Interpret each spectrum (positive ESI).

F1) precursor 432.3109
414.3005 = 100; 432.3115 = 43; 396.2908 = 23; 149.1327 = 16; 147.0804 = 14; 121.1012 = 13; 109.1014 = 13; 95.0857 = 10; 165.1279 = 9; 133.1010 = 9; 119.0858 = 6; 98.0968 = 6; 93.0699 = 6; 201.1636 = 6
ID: Ion formula C26H42NO4+; adduct and structure open. Confidence 1.00. Elutes at 686 s.
Annotated peaks: 432.3115 C26H42NO4+ (precursor) | 414.3005 C26H40NO3+ (H2O lost) | 396.2908 C26H38NO2+ (2 H2O lost) | 201.1636 C15H21+ | 165.1279 C11H17O+ | 149.1327 C11H17+ | 147.0804 C10H11O+ | 133.1010 C10H13+ | 121.1012 C9H13+ | 119.0858 C9H11+ | 109.1014 C8H13+ | 98.0968 C6H12N+ | 95.0857 C7H11+ | 93.0699 C7H9+

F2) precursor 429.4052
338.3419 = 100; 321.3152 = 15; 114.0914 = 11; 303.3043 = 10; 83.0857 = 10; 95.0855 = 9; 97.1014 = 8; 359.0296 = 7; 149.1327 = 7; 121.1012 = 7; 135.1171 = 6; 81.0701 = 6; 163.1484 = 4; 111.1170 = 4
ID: Ion formula C25H53N2O3+; adduct and structure open. Confidence 0.97. Elutes at 689 s.
Annotated peaks: 338.3419 C22H44NO+ (C3H9NO2 lost) | 321.3152 C22H41O+ | 303.3043 C22H39+ | 149.1327 C11H17+ | 135.1171 C10H15+ | 121.1012 C9H13+ | 114.0914 C6H12NO+ | 97.1014 C7H13+ | 95.0855 C7H11+ | 83.0857 C6H11+ | 81.0701 C6H9+

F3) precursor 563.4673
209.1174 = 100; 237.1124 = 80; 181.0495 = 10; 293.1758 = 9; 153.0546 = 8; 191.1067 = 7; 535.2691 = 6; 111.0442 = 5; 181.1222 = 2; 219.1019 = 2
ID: C35H63O5+; most likely C35H62O5 as [M+H]+. No structure assigned. Confidence 0.97. Elutes at 725 s.
Annotated peaks: 293.1758 C17H25O4+ | 237.1124 C13H17O4+ | 209.1174 C12H17O3+ | 191.1067 C12H15O2+ | 181.0495 C9H9O4+ | 153.0546 C8H9O3+ | 111.0442 C6H7O2+

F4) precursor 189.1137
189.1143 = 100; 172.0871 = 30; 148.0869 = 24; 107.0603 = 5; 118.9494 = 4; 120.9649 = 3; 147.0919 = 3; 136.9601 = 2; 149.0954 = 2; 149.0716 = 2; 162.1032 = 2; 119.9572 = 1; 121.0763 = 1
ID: Ion formula C10H13N4+; adduct and structure open. Confidence 1.00. Elutes at 771 s.
Annotated peaks: 189.1143 C10H13N4+ (precursor) | 172.0871 C10H10N3+ (NH3 lost) | 162.1032 C9H12N3+ (HCN lost) | 148.0869 C8H10N3+ (C2H3N lost) | 147.0919 C9H11N2+ (CH2N2 lost) | 107.0603 C6H7N2+ (C4H6N2 lost)

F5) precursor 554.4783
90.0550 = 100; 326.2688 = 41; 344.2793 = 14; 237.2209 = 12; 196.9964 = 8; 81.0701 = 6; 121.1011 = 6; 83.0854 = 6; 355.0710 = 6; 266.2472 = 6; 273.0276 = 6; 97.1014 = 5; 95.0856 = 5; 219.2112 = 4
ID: C33H64NO5+; most likely C33H63NO5 as [M+H]+. No structure assigned. Likely class: Carboxylic acids and derivatives. Confidence 0.98. Elutes at 685 s.
Annotated peaks: 344.2793 C19H38NO4+ | 326.2688 C19H36NO3+ | 266.2472 C17H32NO+ | 237.2209 C16H29O+ | 121.1011 C9H13+ | 97.1014 C7H13+ | 95.0856 C7H11+ | 90.0550 C3H8NO2+ | 83.0854 C6H11+ | 81.0701 C6H9+

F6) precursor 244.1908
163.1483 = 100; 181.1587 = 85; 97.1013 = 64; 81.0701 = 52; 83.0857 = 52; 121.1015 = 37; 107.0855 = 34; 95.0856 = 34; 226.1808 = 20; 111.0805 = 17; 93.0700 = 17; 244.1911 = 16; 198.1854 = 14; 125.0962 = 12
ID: Ion formula C13H26NO3+; adduct and structure open. Confidence 1.00. Elutes at 684 s.
Annotated peaks: 244.1911 C13H26NO3+ (precursor) | 226.1808 C13H24NO2+ (H2O lost) | 198.1854 C12H24NO+ (CH2O2 lost) | 181.1587 C12H21O+ (CH5NO2 lost) | 163.1483 C12H19+ (CH7NO3 lost) | 125.0962 C8H13O+ | 121.1015 C9H13+ | 111.0805 C7H11O+ | 107.0855 C8H11+ | 97.1013 C7H13+ | 95.0856 C7H11+ | 93.0700 C7H9+ | 83.0857 C6H11+ | 81.0701 C6H9+

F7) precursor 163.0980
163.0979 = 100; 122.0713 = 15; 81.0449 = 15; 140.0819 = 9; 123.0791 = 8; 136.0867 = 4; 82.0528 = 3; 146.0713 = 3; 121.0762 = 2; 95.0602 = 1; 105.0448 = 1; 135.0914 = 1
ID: Ion formula C8H11N4+; adduct and structure open. Confidence 1.00. Elutes at 772 s.
Annotated peaks: 163.0979 C8H11N4+ (precursor) | 146.0713 C8H8N3+ (NH3 lost) | 136.0867 C7H10N3+ (HCN lost) | 123.0791 C6H9N3+• | 122.0713 C6H8N3+ (C2H3N lost) | 121.0762 C7H9N2+ (CH2N2 lost) | 105.0448 C6H5N2+ (C2H6N2 lost) | 95.0602 C5H7N2+ (C3H4N2 lost) | 81.0449 C4H5N2+ (C4H6N2 lost)

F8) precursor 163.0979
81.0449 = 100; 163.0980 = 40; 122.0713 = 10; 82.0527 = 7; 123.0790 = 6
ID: Ion formula C8H11N4+; adduct and structure open. Confidence 1.00. Elutes at 685 s.
Annotated peaks: 163.0980 C8H11N4+ (precursor) | 122.0713 C6H8N3+ (C2H3N lost) | 81.0449 C4H5N2+ (C4H6N2 lost)

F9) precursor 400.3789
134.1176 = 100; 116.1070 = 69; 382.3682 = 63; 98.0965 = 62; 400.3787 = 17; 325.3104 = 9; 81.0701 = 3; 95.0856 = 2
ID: C24H50NO3+; most likely C24H49NO3 as [M+H]+. No structure assigned. Likely class: Fatty Acyls. Confidence 0.99. Elutes at 695 s.
Annotated peaks: 400.3787 C24H50NO3+ (precursor) | 382.3682 C24H48NO2+ (H2O lost) | 325.3104 C21H41O2+ (C3H9NO lost) | 134.1176 C6H16NO2+ | 116.1070 C6H14NO+ | 98.0965 C6H12N+
Possible structures for C24H49NO3 [M+H]+ (probability): 23% N,N-bis(2-hydroxypropyl)octadecanamide, CCCCCCCCCCCCCCCCCC(=O)N(CC(C)O)CC(C)O | 77% none of these

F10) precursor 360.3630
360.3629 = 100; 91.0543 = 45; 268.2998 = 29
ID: [M]+ of C25H46N: Cetalkonium, CCCCCCCCCCCCCCCC[N+](C)(C)Cc1ccccc1, or an isomer much like it. Likely class: Benzene and substituted derivatives. Confidence 0.95. Elutes at 783 s.
Annotated peaks: 360.3629 C25H46N+ (precursor) | 268.2998 C18H38N+ (C7H8 lost) | 91.0543 C7H7+
Possible structures for C25H46N [M]+ (probability): 95% Cetalkonium, CCCCCCCCCCCCCCCC[N+](C)(C)Cc1ccccc1 | 5% none of these

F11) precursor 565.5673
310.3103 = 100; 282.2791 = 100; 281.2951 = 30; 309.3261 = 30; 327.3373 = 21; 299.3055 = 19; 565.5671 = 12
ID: Ion formula C36H73N2O2+; adduct and structure open. Likely class: Fatty Acyls. Confidence 1.00. Elutes at 765 s.
Annotated peaks: 565.5671 C36H73N2O2+ (precursor) | 327.3373 C20H43N2O+ | 310.3103 C20H40NO+ | 309.3261 C20H41N2+ | 299.3055 C18H39N2O+ | 282.2791 C18H36NO+ | 281.2951 C18H37N2+

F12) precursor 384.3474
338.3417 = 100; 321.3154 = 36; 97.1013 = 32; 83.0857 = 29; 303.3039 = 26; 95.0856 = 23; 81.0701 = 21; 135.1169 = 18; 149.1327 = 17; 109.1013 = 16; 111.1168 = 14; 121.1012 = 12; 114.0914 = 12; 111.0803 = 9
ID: C23H46NO3+; most likely C23H45NO3 as [M+H]+. No structure assigned. Confidence 0.98. Elutes at 688 s.
Annotated peaks: 338.3417 C22H44NO+ (CH2O2 lost) | 321.3154 C22H41O+ (CH5NO2 lost) | 303.3039 C22H39+ (CH7NO3 lost) | 149.1327 C11H17+ | 135.1169 C10H15+ | 121.1012 C9H13+ | 114.0914 C6H12NO+ | 111.1168 C8H15+ | 111.0803 C7H11O+ | 109.1013 C8H13+ | 97.1013 C7H13+ | 95.0856 C7H11+ | 83.0857 C6H11+ | 81.0701 C6H9+
Possible structures for C23H45NO3 [M+H]+ (probability): 14% 23-amino-23-oxotricosanoic acid, NC(=O)CCCCCCCCCCCCCCCCCCCCCC(=O)O | 86% none of these

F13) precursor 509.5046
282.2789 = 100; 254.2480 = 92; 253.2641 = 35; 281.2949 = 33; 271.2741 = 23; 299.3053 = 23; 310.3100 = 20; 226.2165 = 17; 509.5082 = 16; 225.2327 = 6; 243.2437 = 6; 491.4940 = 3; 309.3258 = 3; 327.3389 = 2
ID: C32H65N2O2+; most likely C32H64N2O2 as [M+H]+. No structure assigned. Likely class: Fatty Acyls. Confidence 0.94. Elutes at 723 s.
Annotated peaks: 509.5082 C32H65N2O2+ (precursor) | 310.3100 C20H40NO+ | 299.3053 C18H39N2O+ | 282.2789 C18H36NO+ | 281.2949 C18H37N2+ | 271.2741 C16H35N2O+ | 254.2480 C16H32NO+ | 253.2641 C16H33N2+ | 243.2437 C14H31N2O+ | 226.2165 C14H28NO+ | 225.2327 C14H29N2+
Possible structures for C32H64N2O2 [M+H]+ (probability): 50% N-[2-(tetradecanoylamino)ethyl]hexadecanamide, CCCCCCCCCCCCCCCC(=O)NCCNC(=O)CCCCCCCCCCCCC | 50% none of these

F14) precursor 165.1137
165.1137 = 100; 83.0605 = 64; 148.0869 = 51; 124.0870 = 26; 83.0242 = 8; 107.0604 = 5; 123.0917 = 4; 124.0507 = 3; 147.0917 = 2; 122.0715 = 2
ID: Ion formula C8H13N4+; adduct and structure open. Confidence 1.00. Elutes at 782 s.
Annotated peaks: 165.1137 C8H13N4+ (precursor) | 148.0869 C8H10N3+ (NH3 lost) | 124.0870 C6H10N3+ (C2H3N lost) | 123.0917 C7H11N2+ (CH2N2 lost) | 107.0604 C6H7N2+ (C2H6N2 lost) | 83.0605 C4H7N2+ (C4H6N2 lost)

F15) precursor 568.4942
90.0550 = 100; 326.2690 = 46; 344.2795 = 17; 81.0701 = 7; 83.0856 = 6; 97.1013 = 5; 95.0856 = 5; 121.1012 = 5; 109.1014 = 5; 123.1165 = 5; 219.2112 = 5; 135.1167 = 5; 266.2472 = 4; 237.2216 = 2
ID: Ion formula C34H66NO5+; adduct and structure open. Likely class: Carboxylic acids and derivatives. Confidence 1.00. Elutes at 716 s.
Annotated peaks: 344.2795 C19H38NO4+ | 326.2690 C19H36NO3+ | 219.2112 C16H27+ | 135.1167 C10H15+ | 123.1165 C9H15+ | 121.1012 C9H13+ | 109.1014 C8H13+ | 97.1013 C7H13+ | 95.0856 C7H11+ | 90.0550 C3H8NO2+ | 83.0856 C6H11+ | 81.0701 C6H9+

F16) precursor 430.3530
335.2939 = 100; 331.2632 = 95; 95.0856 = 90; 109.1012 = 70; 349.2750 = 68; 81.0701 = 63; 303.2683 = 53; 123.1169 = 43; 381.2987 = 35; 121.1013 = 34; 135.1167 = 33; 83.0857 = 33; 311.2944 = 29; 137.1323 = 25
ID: Ion formula C24H48NO5+; adduct and structure open. Confidence 1.00. Elutes at 673 s.
Annotated peaks: 381.2987 C23H41O4+ (CH7NO lost) | 349.2750 C22H37O3+ (C2H11NO2 lost) | 335.2939 C22H39O2+ (C2H9NO3 lost) | 331.2632 C22H35O2+ (C2H13NO3 lost) | 311.2944 C20H39O2+ | 303.2683 C21H35O+ | 137.1323 C10H17+ | 135.1167 C10H15+ | 123.1169 C9H15+ | 121.1013 C9H13+ | 109.1012 C8H13+ | 95.0856 C7H11+ | 83.0857 C6H11+ | 81.0701 C6H9+

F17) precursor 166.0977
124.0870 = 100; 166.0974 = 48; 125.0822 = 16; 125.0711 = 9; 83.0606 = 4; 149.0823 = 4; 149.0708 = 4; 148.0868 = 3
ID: C8H12N3O+; most likely C8H11N3O as [M+H]+. No structure assigned. Confidence 0.88. Elutes at 780 s.
Annotated peaks: 166.0974 C8H12N3O+ (precursor) | 125.0711 C6H9N2O+ (C2H3N lost) | 124.0870 C6H10N3+ (C2H2O lost) | 83.0606 C4H7N2+ (C4H5NO lost)
Possible structures for C8H11N3O [M+H]+ (probability): 9% N-(2,5-dimethylpyrimidin-4-yl)acetamide, CC(=O)Nc1nc(C)ncc1C (in silico) | 4% CC(=O)Nc1cnc(C)nc1C (in silico) | 4% CC(=O)Nc1nc(C)cnc1C (in silico) | 83% none of these

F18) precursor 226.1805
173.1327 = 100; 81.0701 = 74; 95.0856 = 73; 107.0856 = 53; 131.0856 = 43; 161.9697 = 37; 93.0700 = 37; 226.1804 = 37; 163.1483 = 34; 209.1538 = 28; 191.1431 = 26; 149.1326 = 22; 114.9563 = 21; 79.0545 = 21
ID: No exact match. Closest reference: Brassylic acid, O=C(O)CCCCCCCCCCCC(=O)O ([M+H-H2O]+ 227.1642), shifted by -0.9840 (+HN -O). (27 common, 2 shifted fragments) Ion formula C13H24NO2+. Treat the relationship as a lead only. Elutes at 680 s.
Annotated peaks: 226.1804 C13H24NO2+ (precursor) | 209.1538 C13H21O2+ (NH3 lost) | 191.1431 C13H19O+ (H2O + NH3 lost) | 173.1327 C13H17+ (2 H2O + NH3 lost) | 163.1483 C12H19+ (CH5NO2 lost) | 149.1326 C11H17+ (C2H7NO2 lost) | 131.0856 C10H11+ (C3H13NO2 lost) | 107.0856 C8H11+ | 95.0856 C7H11+ | 93.0700 C7H9+ | 81.0701 C6H9+ | 79.0545 C6H7+

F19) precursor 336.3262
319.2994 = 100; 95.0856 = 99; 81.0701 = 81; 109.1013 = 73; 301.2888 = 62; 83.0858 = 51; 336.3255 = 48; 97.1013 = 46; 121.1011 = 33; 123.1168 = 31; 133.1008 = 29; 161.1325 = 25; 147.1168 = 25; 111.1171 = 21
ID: C22H42NO+; most likely C22H41NO as [M+H]+. No structure assigned. Confidence 0.95. Elutes at 706 s.
Annotated peaks: 336.3255 C22H42NO+ (precursor) | 319.2994 C22H39O+ (NH3 lost) | 301.2888 C22H37+ (H2O + NH3 lost) | 161.1325 C12H17+ | 147.1168 C11H15+ | 133.1008 C10H13+ | 123.1168 C9H15+ | 121.1011 C9H13+ | 111.1171 C8H15+ | 109.1013 C8H13+ | 97.1013 C7H13+ | 95.0856 C7H11+ | 83.0858 C6H11+ | 81.0701 C6H9+

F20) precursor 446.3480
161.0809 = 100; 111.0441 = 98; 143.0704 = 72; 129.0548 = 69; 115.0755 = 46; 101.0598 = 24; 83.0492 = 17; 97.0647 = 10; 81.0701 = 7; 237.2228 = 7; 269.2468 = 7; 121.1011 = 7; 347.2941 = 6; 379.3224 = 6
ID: C24H48NO6+; most likely C24H44O6 as [M+NH4]+. No structure assigned. Likely class: Fatty Acyls. Confidence 0.99. Elutes at 682 s.
Annotated peaks: 347.2941 C23H39O2+ (CH9NO4 lost) | 269.2468 C17H33O2+ | 161.0809 C7H13O4+ | 143.0704 C7H11O3+ | 129.0548 C6H9O3+ | 121.1011 C9H13+ | 115.0755 C6H11O2+ | 111.0441 C6H7O2+ | 101.0598 C5H9O2+ | 97.0647 C6H9O+ | 83.0492 C5H7O+ | 81.0701 C6H9+

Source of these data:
Source given for the study: environmental samples
Instrument: Q Exactive
Preparation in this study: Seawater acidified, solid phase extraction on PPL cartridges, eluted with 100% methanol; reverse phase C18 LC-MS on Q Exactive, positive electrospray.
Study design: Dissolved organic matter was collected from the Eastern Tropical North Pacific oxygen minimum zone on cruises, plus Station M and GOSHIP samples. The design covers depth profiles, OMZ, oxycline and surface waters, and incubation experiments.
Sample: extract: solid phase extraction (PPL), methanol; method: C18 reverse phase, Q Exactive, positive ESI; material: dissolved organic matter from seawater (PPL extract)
Study: Lab ETNP 2017 and 2018
Tags: DOM, marine metabolomes
